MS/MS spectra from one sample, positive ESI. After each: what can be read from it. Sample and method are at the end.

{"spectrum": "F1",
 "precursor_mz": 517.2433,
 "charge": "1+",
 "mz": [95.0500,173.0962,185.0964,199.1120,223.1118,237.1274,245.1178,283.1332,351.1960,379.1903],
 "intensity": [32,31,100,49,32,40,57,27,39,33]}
C28H37O9+; most likely C28H36O9 as [M+H]+. No structure assigned. Estimated probability 0.96. Retention 5.3 min.
Assigned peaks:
95.0500 C6H7O+
173.0962 C12H13O+
185.0964 C13H13O+
199.1120 C14H15O+
223.1118 C16H15O+
237.1274 C17H17O+
245.1178 C15H17O3+
283.1332 C18H19O3+
351.1960 C23H27O3+
379.1903 C24H27O4+

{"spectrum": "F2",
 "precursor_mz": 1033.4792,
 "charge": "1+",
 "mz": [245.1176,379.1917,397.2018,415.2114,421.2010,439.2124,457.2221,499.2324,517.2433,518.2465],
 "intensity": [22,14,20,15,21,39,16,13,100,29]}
Ion formula C56H73O18+; adduct and structure open. Estimated probability 0.98. Retention 5.3 min.
Assigned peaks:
245.1176 C15H17O3+
379.1917 C24H27O4+
397.2018 C24H29O5+
415.2114 C24H31O6+
421.2010 C26H29O5+
439.2124 C26H31O6+
457.2221 C26H33O7+
499.2324 C28H35O8+
517.2433 C28H37O9+

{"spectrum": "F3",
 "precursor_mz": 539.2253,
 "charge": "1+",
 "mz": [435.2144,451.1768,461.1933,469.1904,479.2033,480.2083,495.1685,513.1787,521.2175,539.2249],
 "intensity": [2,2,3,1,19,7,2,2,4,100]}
C28H36NaO9+; most likely C28H36O9 as [M+Na]+. No structure assigned. Estimated probability 0.94. Retention 5.3 min.
Assigned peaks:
479.2033 C26H32NaO7+ (C2H4O2 lost)
521.2175 C28H34NaO8+ (H2O lost)
539.2249 precursor

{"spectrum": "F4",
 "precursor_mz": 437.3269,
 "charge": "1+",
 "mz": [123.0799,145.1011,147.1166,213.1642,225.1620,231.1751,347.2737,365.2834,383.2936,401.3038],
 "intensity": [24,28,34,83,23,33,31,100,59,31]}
Level 3: related to the [M+H]+ ion of 5beta-Bufol, CC(CCCC(C)(O)CO)C1CCC2C3C(O)CC4CC(O)CCC4(C)C3CC(O)C12C, with -CH4 (-16.0313 Da). Likely C26H44O5, observed as [M+H]+. Treat the relationship as a lead only. Retention 5.3 min.
Assigned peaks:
145.1011 C11H13+
147.1166 C11H15+
213.1642 C16H21+
347.2737 C26H35+ (H10O5 lost)
365.2834 C26H37O+ (H8O4 lost)
383.2936 C26H39O2+ (3 H2O lost)
401.3038 C26H41O3+ (2 H2O lost)

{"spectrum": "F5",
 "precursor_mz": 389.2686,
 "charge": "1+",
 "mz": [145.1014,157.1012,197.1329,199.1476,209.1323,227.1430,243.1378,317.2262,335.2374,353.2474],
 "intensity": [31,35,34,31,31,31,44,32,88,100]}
Ion formula C24H37O4+; adduct and structure open. Likely class: Steroids and steroid derivatives. Estimated probability 1.00. Retention 5.4 min.
Assigned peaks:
145.1014 C11H13+
157.1012 C12H13+
197.1329 C15H17+
199.1476 C15H19+
209.1323 C16H17+
227.1430 C16H19O+
243.1378 C16H19O2+
317.2262 C24H29+ (H8O4 lost)
335.2374 C24H31O+ (3 H2O lost)
353.2474 C24H33O2+ (2 H2O lost)

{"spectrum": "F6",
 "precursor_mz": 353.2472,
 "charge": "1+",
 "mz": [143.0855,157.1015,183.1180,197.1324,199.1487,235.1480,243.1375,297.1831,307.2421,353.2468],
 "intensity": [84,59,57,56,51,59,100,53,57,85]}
Ion formula C24H33O2+; adduct and structure open. May be an in-source fragment. Estimated probability 1.00. Retention 5.4 min.
Assigned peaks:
143.0855 C11H11+
157.1015 C12H13+
183.1180 C14H15+
197.1324 C15H17+
199.1487 C15H19+
235.1480 C18H19+
243.1375 C16H19O2+
297.1831 C20H25O2+ (C4H8 lost)
307.2421 C23H31+ (CH2O2 lost)
353.2468 precursor

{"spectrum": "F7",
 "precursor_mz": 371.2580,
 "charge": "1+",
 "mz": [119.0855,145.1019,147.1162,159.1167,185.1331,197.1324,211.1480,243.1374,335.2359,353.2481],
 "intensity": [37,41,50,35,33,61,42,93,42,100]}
Ion formula C24H35O3+; adduct and structure open. May be an in-source fragment. Estimated probability 1.00. Retention 5.4 min.
Assigned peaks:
119.0855 C9H11+
145.1019 C11H13+
147.1162 C11H15+
159.1167 C12H15+
185.1331 C14H17+
197.1324 C15H17+
211.1480 C16H19+
243.1374 C16H19O2+
335.2359 C24H31O+ (2 H2O lost)
353.2481 C24H33O2+ (H2O lost)

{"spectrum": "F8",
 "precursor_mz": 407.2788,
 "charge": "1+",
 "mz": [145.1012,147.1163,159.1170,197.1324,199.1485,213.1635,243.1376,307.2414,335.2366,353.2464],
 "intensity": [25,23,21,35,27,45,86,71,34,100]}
3-alpha-7-beta-12-keto, C24H38O5, [M+H]+, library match (level 2). SMILES CC(CCC(=O)O)C1CCC2C3C(O)CC4CC(O)CCC4(C)C3CC(=O)C12C. Retention 5.4 min.
Assigned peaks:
145.1012 C11H13+
147.1163 C11H15+
159.1170 C12H15+
197.1324 C15H17+
199.1485 C15H19+
213.1635 C16H21+
307.2414 C23H31+
335.2366 C24H31O+ (H8O4 lost)
353.2464 C24H33O2+ (3 H2O lost)

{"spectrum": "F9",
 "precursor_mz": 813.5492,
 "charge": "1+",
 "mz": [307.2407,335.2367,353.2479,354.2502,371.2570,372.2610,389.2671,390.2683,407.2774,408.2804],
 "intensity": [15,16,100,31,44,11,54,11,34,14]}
Ion formula C48H77O10+; adduct and structure open. Estimated probability 1.00. Retention 5.4 min.
Assigned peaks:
307.2407 C23H31+
335.2367 C24H31O+
353.2479 C24H33O2+
371.2570 C24H35O3+
389.2671 C24H37O4+
407.2774 C24H39O5+

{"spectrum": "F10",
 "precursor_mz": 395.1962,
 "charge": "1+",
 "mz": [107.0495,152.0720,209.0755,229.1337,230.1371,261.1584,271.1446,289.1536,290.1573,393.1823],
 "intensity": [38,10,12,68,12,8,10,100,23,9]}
C23H27N2O4+; most likely C23H26N2O4 as [M+H]+. No structure assigned. Estimated probability 0.93. Retention 5.5 min.
Assigned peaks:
107.0495 C7H7O+
152.0720 C8H10NO2+
229.1337 C14H17N2O+
261.1584 C15H21N2O2+
271.1446 C16H19N2O2+
289.1536 C16H21N2O3+

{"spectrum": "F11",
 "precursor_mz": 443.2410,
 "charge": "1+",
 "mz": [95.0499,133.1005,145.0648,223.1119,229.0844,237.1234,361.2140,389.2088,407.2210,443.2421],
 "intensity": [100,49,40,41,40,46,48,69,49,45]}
Ion formula C26H35O6+; adduct and structure open. Estimated probability 1.00. Retention 5.6 min.
Assigned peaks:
95.0499 C6H7O+
133.1005 C10H13+
145.0648 C10H9O+
223.1119 C16H15O+
229.0844 C14H13O3+
361.2140 C25H29O2+ (CH6O4 lost)
389.2088 C26H29O3+ (3 H2O lost)
407.2210 C26H31O4+ (2 H2O lost)
443.2421 precursor
Chance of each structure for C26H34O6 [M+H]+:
0.18 CC12C(=O)CC3C(C)(C1=CCC2c1ccoc1)C(O)C1OCC2(C)C(O)CC(O)C3(C)C12
0.03 CC12CCC3C(C)(C(=O)CC4C(C)(C)C(O)CC(O)C34C)C1=CC(=O)OC2c1ccoc1 (in silico)
0.79 not listed

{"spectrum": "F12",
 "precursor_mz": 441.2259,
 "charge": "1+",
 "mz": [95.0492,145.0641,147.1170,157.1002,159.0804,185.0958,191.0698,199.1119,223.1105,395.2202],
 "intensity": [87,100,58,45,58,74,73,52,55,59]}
Ion formula C26H33O6+; adduct and structure open. Estimated probability 1.00. Retention 5.6 min.
Assigned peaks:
95.0492 C6H7O+
145.0641 C10H9O+
147.1170 C11H15+
157.1002 C12H13+
159.0804 C11H11O+
185.0958 C13H13O+
191.0698 C11H11O3+
199.1119 C14H15O+
223.1105 C16H15O+
395.2202 C25H31O4+ (CH2O2 lost)

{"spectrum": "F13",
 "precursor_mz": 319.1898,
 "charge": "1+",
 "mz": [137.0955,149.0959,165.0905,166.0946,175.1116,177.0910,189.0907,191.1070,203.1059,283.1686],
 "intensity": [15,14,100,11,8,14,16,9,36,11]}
C19H27O4+; most likely C19H26O4 as [M+H]+. No structure assigned. Estimated probability 0.95. Retention 5.6 min.
Assigned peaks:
137.0955 C9H13O+
149.0959 C10H13O+
165.0905 C10H13O2+
175.1116 C12H15O+
177.0910 C11H13O2+
189.0907 C12H13O2+
191.1070 C12H15O2+
203.1059 C13H15O2+
283.1686 C19H23O2+ (2 H2O lost)

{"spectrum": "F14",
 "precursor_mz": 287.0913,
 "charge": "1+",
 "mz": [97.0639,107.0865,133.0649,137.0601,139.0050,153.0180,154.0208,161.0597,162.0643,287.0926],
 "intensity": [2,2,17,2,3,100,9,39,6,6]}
Neutral formula C16H14O5 ([M+H]+); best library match isosakuranetin, SMILES COc1ccc(C2CC(=O)c3c(O)cc(O)cc3O2)cc1. Stereochemistry is not determined. Retention 5.7 min.
Assigned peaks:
133.0649 C9H9O+
153.0180 C7H5O4+
161.0597 C10H9O2+
287.0926 precursor

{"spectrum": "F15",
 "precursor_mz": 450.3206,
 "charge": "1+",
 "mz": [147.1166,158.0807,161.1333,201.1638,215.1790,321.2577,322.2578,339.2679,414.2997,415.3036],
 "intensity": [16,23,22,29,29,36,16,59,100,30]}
[M+H]+, C26H43NO5, CC(CCC(=O)NCC(=O)O)C1CCC2C3CCC4CC(O)CCC4(C)C3CC(O)C12C, glycodeoxycholic acid [level 2] Regioisomers cannot be ruled out by MS2. Retention 5.8 min.
Assigned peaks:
147.1166 C11H15+
158.0807 C7H12NO3+ (*C(C)CCC(=O)NCC(=O)O)
161.1333 C12H17+
201.1638 C15H21+
215.1790 C16H23+
321.2577 C24H33+
322.2578 C16H36NO5+
339.2679 C24H35O+
414.2997 C26H40NO3+ (2 H2O lost)

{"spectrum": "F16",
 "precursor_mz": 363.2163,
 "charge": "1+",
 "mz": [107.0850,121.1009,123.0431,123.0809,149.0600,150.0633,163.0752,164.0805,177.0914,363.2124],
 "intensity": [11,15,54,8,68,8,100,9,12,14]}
Ion formula C21H31O5+; adduct and structure open. Estimated probability 1.00. Retention 5.9 min.
Assigned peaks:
107.0850 C8H11+
121.1009 C9H13+
149.0600 C9H9O2+
163.0752 C10H11O2+
177.0914 C11H13O2+

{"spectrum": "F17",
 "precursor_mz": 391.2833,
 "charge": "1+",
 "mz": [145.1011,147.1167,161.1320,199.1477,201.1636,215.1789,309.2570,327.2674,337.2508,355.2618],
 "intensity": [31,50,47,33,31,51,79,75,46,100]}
12-Ketolithocholic acid, C24H38O4, [M+H]+, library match (level 2). SMILES C12(C)CCC(O)CC1CCC1C2CC(=O)C2(C)C(C(C)CCC(=O)O)CCC12. Retention 5.9 min.
Assigned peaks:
145.1011 C11H13+
147.1167 C11H15+
161.1320 C12H17+
199.1477 C15H19+
201.1636 C15H21+
215.1789 C16H23+
309.2570 C23H33+ (CH6O4 lost)
327.2674 C23H35O+ (CH2O2 + H2O lost)
337.2508 C24H33O+ (3 H2O lost)
355.2618 C24H35O2+ (2 H2O lost)

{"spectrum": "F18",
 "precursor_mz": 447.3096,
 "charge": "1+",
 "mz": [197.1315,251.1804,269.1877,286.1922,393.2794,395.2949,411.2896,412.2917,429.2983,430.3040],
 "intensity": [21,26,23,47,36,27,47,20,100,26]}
Ion formula C27H43O5+; adduct and structure open. Estimated probability 0.99. Retention 6.0 min.
Assigned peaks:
197.1315 C15H17+
393.2794 C27H37O2+ (3 H2O lost)
411.2896 C27H39O3+ (2 H2O lost)
429.2983 C27H41O4+ (H2O lost)

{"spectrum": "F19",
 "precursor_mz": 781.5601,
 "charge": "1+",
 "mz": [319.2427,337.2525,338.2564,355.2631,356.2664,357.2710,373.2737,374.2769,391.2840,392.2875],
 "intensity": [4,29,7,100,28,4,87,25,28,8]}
Ion formula C48H77O8+; adduct and structure open. Estimated probability 1.00. Retention 6.1 min.
Assigned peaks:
337.2525 C24H33O+
355.2631 C24H35O2+
373.2737 C24H37O3+
391.2840 C24H39O4+

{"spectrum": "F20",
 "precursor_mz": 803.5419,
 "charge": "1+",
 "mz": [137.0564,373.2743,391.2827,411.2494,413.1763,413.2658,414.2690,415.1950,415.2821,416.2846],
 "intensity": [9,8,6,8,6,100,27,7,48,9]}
Ion formula C48H76NaO8+; adduct and structure open. Estimated probability 1.00. Retention 6.1 min.
Assigned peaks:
411.2494 C24H36NaO4+

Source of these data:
Sample origin: Homo sapiens
MS platform: maXis
Extract: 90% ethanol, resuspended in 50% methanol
Material: feces (swab extract)
Method: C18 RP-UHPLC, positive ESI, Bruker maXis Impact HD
Project: feeding study
Tags: human, fecal, swab wash test
